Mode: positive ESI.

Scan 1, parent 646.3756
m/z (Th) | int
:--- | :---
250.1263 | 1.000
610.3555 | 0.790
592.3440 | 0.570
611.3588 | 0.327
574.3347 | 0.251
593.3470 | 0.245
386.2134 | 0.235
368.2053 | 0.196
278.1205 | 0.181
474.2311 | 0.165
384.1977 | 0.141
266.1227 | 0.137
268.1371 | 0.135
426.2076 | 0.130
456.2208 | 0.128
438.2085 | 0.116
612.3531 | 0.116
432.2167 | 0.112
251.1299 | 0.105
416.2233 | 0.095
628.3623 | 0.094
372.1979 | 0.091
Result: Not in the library, but it fragments like Thuggacin C (CC=C(C)C=C(C)C(O)C(C)C1OC(=O)C(CCCCCC)=Cc2csc(n2)C(C)C(O)CC(O)C=CC=CCC(O)C1O) offset by +14.0157 = +CH2. That gives C36H55NO7S ([M+H]+). Likely change: one more CH2 (methylated form or homolog). Elutes at 871 s.
Annotated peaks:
  250.1263 C14H20NOS+
  278.1205 C15H20NO2S+
  372.1979 C22H30NO2S+
  384.1977 C23H30NO2S+
  386.2134 C23H32NO2S+
  416.2233 C24H34NO3S+
  426.2076 C25H32NO3S+
  438.2085 C23H34O6S+•
  456.2208 C26H34NO4S+ loss of C10H22O3
  474.2311 C26H36NO5S+ loss of C10H20O2
  574.3347 C36H48NO3S+ loss of H8O4
  592.3440 C36H50NO4S+ loss of 3 H2O
  610.3555 C36H52NO5S+ loss of 2 H2O
  628.3623 C36H54NO6S+ loss of H2O

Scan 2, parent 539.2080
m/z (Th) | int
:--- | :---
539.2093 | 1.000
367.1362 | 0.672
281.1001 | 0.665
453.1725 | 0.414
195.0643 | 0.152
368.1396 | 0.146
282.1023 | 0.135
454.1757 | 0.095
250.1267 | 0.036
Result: The ion is C24H36NaO12+. Elutes at 606 s.
Annotated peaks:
  195.0643 C10H11O4+
  539.2093 C24H36NaO12+ precursor

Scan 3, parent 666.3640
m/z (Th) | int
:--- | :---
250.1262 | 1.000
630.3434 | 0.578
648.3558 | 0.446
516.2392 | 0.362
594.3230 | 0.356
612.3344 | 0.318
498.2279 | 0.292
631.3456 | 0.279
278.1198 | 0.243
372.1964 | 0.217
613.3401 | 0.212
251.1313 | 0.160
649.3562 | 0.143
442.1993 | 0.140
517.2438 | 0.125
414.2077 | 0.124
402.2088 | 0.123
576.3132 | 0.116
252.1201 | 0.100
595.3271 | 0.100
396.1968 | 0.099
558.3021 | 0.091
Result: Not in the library, but it fragments like Thuggacin B (CC=C(C)C=C(C)C(O)C(C)C(O)C1OC(=O)C(CCCCCC)=Cc2csc(n2)C(C)C(O)CC(O)C=CC=CCC1O) offset by +34.0055 = +H2O2. Likely C35H55NO9S, observed as [M+H]+. The formula is firmer than the structure. Elutes at 534 s.
Annotated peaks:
  250.1262 C14H20NOS+
  278.1198 C15H20NO2S+
  402.2088 C23H32NO3S+
  414.2077 C24H32NO3S+
  442.1993 C22H34O7S+•
  594.3230 C35H48NO5S+ loss of H8O4
  612.3344 C35H50NO6S+ loss of 3 H2O
  613.3401 C32H53O9S+ loss of C3H3N
  630.3434 C35H52NO7S+ loss of 2 H2O
  648.3558 C35H54NO8S+ loss of H2O

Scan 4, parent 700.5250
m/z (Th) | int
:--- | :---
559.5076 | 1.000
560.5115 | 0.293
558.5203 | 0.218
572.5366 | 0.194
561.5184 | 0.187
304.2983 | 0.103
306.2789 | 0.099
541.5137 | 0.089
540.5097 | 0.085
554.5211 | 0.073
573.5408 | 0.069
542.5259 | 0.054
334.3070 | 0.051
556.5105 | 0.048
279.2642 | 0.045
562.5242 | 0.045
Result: Likely formula C39H74NO7P ([M+H]+, ion C39H75NO7P+). Likely class: Glycerophospholipids. Elutes at 1028 s.
Annotated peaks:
  304.2983 C21H38N+
  306.2789 C20H36NO+
  556.5105 C37H66NO2+ loss of C2H9O5P
  559.5076 C37H67O3+ loss of C2H8NO4P

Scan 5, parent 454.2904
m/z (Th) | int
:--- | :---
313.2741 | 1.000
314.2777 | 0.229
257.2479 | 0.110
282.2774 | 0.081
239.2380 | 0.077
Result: Lipid: LPE 16:0 (C21H44NO7P, [M+H]+). Elutes at 760 s.
Annotated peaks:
  239.2380 C16H31O+
  257.2479 C16H33O2+ loss of C5H12NO5P
  282.2774 C18H36NO+ loss of C3H9O6P
  313.2741 C19H37O3+ loss of C2H8NO4P

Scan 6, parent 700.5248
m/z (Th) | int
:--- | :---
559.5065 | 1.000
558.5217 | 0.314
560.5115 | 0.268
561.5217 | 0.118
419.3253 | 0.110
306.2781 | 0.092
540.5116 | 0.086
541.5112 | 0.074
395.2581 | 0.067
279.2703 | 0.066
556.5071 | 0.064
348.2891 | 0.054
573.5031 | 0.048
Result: The ion is C39H75NO7P+. Elutes at 892 s.
Annotated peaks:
  306.2781 C20H36NO+
  348.2891 C22H38NO2+
  419.3253 C23H48O4P+
  540.5116 C37H66NO+ loss of C2H9O6P
  556.5071 C37H66NO2+ loss of C2H9O5P
  559.5065 C37H67O3+ loss of C2H8NO4P
  561.5217 C37H69O3+ loss of C2H6NO4P

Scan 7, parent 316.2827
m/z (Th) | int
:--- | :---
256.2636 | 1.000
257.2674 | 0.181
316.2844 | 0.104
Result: Likely formula C18H37NO3 ([M+H]+, ion C18H38NO3+). Elutes at 632 s.
Annotated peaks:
  256.2636 C16H34NO+ loss of C2H4O2
  316.2844 C18H38NO3+ precursor

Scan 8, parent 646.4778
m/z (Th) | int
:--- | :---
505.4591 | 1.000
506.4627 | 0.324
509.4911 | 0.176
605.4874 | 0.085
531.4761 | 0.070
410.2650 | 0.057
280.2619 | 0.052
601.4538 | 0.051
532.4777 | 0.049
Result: The ion is C35H69NO7P+. Likely class: Glycerophospholipids. Elutes at 1186 s.
Annotated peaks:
  280.2619 C18H34NO+
  410.2650 C19H41NO6P+
  505.4591 C33H61O3+ loss of C2H8NO4P
  509.4911 C33H65O3+ loss of C2H4NO4P

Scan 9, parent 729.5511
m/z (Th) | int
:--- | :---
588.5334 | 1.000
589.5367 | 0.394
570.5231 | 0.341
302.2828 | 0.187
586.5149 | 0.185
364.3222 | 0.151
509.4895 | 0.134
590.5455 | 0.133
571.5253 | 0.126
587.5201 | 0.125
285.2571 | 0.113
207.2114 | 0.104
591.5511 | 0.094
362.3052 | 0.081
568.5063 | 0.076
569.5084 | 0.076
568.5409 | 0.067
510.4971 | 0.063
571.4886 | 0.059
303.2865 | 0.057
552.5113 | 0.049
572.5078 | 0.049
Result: Lipid PE-Cer 38:3;O3 (C40H77N2O7P, [M+H]+); chains and positions are not fixed. Elutes at 1082 s.
Annotated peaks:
  207.2114 C15H27+
  285.2571 C21H33+
  302.2828 C21H36N+
  362.3052 C23H40NO2+
  364.3222 C23H42NO2+
  509.4895 C33H65O3+
  552.5113 C38H66NO+ loss of C2H12NO6P
  568.5063 C38H66NO2+ loss of C2H12NO5P
  570.5231 C38H68NO2+ loss of C2H10NO5P
  588.5334 C38H70NO3+ loss of C2H8NO4P

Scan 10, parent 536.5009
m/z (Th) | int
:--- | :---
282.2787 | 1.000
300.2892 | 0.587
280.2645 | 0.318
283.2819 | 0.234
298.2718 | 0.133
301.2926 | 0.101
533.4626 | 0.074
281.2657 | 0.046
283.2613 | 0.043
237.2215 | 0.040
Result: The ion is C34H66NO3+. Elutes at 1164 s.
Annotated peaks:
  237.2215 C16H29O+
  280.2645 C18H34NO+
  282.2787 C18H36NO+
  283.2613 C18H35O2+
  298.2718 C18H36NO2+
  300.2892 C18H38NO2+

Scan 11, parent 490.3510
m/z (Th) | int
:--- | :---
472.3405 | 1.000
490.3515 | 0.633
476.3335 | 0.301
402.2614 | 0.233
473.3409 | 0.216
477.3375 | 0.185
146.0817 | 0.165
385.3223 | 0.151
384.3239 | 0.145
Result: Level 4: C29H48NO5+. Elutes at 674 s.
Annotated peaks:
  146.0817 C6H12NO3+
  384.3239 C26H42NO+ loss of C3H6O4
  402.2614 C24H36NO4+ loss of C5H12O
  472.3405 C29H46NO4+ loss of H2O
  476.3335 C28H46NO5+ loss of CH2
  490.3515 C29H48NO5+ precursor

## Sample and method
Source: Sorangium cellulosum
Instrument: maXis 4G
This injection: strain: So ceGT47; method: auto-MS2; medium: P medium; extract: culture extract
Title: Sorangium cellulosum So ce38 and So ceGT47, various media, auto-MS2 and SPL-MS2
Tags: myxobacteria, Sorangium cellulosum, SPL-MS2
